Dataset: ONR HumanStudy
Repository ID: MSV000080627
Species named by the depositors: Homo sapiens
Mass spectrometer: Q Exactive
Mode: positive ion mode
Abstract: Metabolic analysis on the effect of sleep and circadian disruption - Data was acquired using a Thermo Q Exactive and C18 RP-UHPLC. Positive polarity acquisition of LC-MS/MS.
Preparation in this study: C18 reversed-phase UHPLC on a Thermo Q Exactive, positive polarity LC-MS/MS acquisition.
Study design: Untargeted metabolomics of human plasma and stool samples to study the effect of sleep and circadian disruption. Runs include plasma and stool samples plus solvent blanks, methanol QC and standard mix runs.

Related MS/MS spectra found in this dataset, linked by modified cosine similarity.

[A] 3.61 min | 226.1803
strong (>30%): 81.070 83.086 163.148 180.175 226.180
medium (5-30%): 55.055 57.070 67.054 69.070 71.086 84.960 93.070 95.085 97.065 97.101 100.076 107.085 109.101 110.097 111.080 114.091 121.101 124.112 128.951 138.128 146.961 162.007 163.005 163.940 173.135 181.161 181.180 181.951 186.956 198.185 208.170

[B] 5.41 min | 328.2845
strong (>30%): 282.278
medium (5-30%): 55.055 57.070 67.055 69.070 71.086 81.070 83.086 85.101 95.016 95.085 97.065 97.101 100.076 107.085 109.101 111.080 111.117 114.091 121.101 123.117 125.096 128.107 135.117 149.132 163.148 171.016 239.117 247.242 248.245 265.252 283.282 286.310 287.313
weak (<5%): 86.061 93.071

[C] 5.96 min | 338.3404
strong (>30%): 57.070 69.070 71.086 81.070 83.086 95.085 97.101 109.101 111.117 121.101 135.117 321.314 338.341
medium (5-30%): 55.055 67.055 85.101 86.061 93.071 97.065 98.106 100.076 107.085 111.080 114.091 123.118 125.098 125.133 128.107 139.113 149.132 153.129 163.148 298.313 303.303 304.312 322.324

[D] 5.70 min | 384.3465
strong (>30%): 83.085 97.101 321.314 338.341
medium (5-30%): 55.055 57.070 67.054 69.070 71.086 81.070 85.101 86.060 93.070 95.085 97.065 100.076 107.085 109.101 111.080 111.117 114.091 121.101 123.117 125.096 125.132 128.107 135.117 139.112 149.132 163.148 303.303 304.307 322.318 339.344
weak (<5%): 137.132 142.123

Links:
C to D: +46.006, +CH2O2
B to D: +56.062, +C4H8
A to D: +158.166, +C10H22O

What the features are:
C: Lipid FA 22:1 amide (C22H43NO, [M+H]+), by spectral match. Class: fatty acid amide.
D: Main product ions: 338.341 C22H44NO+, 321.314 C22H41O+, 97.101 C7H13+, 95.085 C7H11+, 83.085 C6H11+, 69.070 C5H9+. C23H46NO3+; most likely C23H45NO3 as [M+H]+. No structure assigned.
B: C19H38NO3+; most likely C19H37NO3 as [M+H]+. No structure assigned.
A: The ion is C13H24NO2+.
